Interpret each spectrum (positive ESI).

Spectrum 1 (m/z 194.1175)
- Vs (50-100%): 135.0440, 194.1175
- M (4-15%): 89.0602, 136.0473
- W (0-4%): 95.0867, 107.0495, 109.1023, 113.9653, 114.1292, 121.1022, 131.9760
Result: The ion is C11H16NO2+. Estimated probability 0.99. RT 405 s.
Fragment ions: 107.0495: C7H7O+ | 135.0440: C8H7O2+ | 194.1175: precursor

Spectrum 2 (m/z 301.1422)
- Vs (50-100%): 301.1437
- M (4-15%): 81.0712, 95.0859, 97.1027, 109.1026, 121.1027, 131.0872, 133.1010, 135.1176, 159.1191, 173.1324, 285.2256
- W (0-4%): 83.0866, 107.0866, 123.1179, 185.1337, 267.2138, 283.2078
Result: C16H22NaO4+; most likely C16H22O4 as [M+Na]+. No structure assigned. Estimated probability 0.92. RT 413 s.
Fragment ions: 81.0712: C6H9+ | 83.0866: C6H11+ | 95.0859: C7H11+ | 97.1027: C7H13+ | 107.0866: C8H11+ | 109.1026: C8H13+ | 121.1027: C9H13+ | 123.1179: C9H15+ | 131.0872: C10H11+ | 133.1010: C10H13+ | 135.1176: C10H15+ | 173.1324: C13H17+ | 185.1337: C14H17+ | 301.1437: precursor

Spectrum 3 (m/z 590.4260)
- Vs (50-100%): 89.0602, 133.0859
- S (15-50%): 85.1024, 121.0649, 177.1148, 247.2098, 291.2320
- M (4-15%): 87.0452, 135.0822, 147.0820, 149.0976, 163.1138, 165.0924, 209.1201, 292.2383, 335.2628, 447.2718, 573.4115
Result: The ion is C31H60NO9+. Likely class: Phenol ethers. Estimated probability 1.00. RT 406 s.
Fragment ions: 85.1024: C6H13+ | 87.0452: C4H7O2+ | 121.0649: C8H9O+ | 135.0822: C9H11O+ | 147.0820: C10H11O+ | 149.0976: C10H13O+ | 165.0924: C10H13O2+ | 291.2320: C19H31O2+

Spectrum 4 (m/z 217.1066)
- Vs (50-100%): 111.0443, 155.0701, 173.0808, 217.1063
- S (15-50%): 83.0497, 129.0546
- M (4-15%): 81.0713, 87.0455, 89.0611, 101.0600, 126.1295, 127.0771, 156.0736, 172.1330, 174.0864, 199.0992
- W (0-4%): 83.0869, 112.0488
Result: The ion is C10H17O5+. Estimated probability 0.99. RT 412 s.
Fragment ions: 81.0713: C6H9+ | 83.0497: C5H7O+ | 87.0455: C4H7O2+ | 89.0611: C4H9O2+ | 101.0600: C5H9O2+ | 111.0443: C6H7O2+ | 127.0771: C7H11O2+ | 129.0546: C6H9O3+ | 155.0701: C8H11O3+ | 173.0808: C8H13O4+ | 217.1063: precursor

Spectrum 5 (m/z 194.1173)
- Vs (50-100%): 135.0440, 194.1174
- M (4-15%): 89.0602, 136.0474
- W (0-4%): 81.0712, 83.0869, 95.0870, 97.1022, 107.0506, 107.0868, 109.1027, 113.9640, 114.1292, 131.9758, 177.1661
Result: The ion is C11H16NO2+. Estimated probability 0.99. RT 412 s.
Fragment ions: 81.0712: C6H9+ | 95.0870: C7H11+ | 107.0506: C7H7O+ | 135.0440: C8H7O2+ | 194.1174: precursor

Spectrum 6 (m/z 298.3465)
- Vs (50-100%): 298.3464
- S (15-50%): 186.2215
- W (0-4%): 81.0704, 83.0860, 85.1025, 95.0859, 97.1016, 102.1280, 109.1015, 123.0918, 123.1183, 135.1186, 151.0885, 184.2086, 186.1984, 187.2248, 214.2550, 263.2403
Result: The ion is C20H44N+. Likely class: Organonitrogen compounds. Estimated probability 0.97. RT 410 s.
Fragment ions: 83.0860: C6H11+ | 97.1016: C7H13+ | 102.1280: C6H16N+ | 186.2215: C12H28N+ | 298.3464: precursor

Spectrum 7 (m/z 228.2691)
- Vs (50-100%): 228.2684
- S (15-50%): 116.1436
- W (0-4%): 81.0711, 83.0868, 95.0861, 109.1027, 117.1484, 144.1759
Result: The ion is C15H34N+. Likely class: Organonitrogen compounds. Estimated probability 0.98. RT 410 s.
Fragment ions: 83.0868: C6H11+ | 116.1436: C7H18N+ | 228.2684: precursor

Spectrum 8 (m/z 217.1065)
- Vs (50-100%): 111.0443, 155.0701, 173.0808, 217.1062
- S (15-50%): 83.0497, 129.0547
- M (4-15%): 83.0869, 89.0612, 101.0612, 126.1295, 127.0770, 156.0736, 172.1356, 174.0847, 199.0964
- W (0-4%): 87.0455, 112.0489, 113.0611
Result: The ion is C10H17O5+. Estimated probability 0.99. RT 405 s.
Fragment ions: 83.0497: C5H7O+ | 83.0869: C6H11+ | 89.0612: C4H9O2+ | 101.0612: C5H9O2+ | 111.0443: C6H7O2+ | 127.0770: C7H11O2+ | 129.0547: C6H9O3+ | 155.0701: C8H11O3+ | 173.0808: C8H13O4+ | 199.0964: C10H15O4+ | 217.1062: precursor

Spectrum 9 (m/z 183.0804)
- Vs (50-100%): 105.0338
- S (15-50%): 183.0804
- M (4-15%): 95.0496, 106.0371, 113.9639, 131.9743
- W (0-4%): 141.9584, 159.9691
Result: Best structure, with high confidence: Benzophenone, O=C(c1ccccc1)c1ccccc1 (C13H10O, [M+H]+). Likely class: Benzene and substituted derivatives. Estimated probability 0.95. RT 404 s.
Fragment ions: 95.0496: C6H7O+ | 105.0338: C7H5O+ benzoyl | 183.0804: precursor
Possible structures for C13H10O [M+H]+ (probability): Benzophenone, O=C(c1ccccc1)c1ccccc1 0.95 | other 0.05

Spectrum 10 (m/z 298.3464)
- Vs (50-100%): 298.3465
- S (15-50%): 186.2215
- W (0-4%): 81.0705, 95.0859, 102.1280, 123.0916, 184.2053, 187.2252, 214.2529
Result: The ion is C20H44N+. Likely class: Organonitrogen compounds. Estimated probability 0.97. RT 404 s.
Fragment ions: 102.1280: C6H16N+ | 186.2215: C12H28N+ | 298.3465: precursor

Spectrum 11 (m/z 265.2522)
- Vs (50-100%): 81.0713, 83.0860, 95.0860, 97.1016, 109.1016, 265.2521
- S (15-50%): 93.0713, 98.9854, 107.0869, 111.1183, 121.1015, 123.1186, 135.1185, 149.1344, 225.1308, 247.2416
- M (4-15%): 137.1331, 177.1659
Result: The ion is C18H33O+. Estimated probability 1.00. RT 406 s.
Fragment ions: 81.0713: C6H9+ | 83.0860: C6H11+ | 93.0713: C7H9+ | 95.0860: C7H11+ | 97.1016: C7H13+ | 107.0869: C8H11+ | 109.1016: C8H13+ | 111.1183: C8H15+ | 121.1015: C9H13+ | 123.1186: C9H15+ | 135.1185: C10H15+ | 137.1331: C10H17+ | 177.1659: C13H21+ | 247.2416: C18H31+ | 265.2521: precursor

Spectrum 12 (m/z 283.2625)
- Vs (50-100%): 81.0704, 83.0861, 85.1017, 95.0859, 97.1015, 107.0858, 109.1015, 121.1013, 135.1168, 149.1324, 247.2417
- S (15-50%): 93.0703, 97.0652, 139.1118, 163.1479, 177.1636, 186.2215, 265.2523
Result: The ion is C18H35O2+. Estimated probability 1.00. RT 407 s.
Fragment ions: 81.0704: C6H9+ | 83.0861: C6H11+ | 85.1017: C6H13+ | 93.0703: C7H9+ | 95.0859: C7H11+ | 97.0652: C6H9O+ | 97.1015: C7H13+ | 107.0858: C8H11+ | 109.1015: C8H13+ | 121.1013: C9H13+ | 135.1168: C10H15+ | 139.1118: C9H15O+ | 149.1324: C11H17+ | 247.2417: C18H31+ | 265.2523: C18H33O+

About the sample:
Organism: Homo sapiens
Mass spectrometer: Q Exactive
Study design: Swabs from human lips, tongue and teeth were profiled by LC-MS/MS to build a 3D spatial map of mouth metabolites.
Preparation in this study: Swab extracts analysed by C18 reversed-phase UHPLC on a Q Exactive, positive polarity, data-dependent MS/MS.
Material: mouth swab
Method: C18 RP-UHPLC, Q Exactive, positive mode
Dataset: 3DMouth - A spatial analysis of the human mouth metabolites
Keywords: Human, Swab, Mouth, Teeth
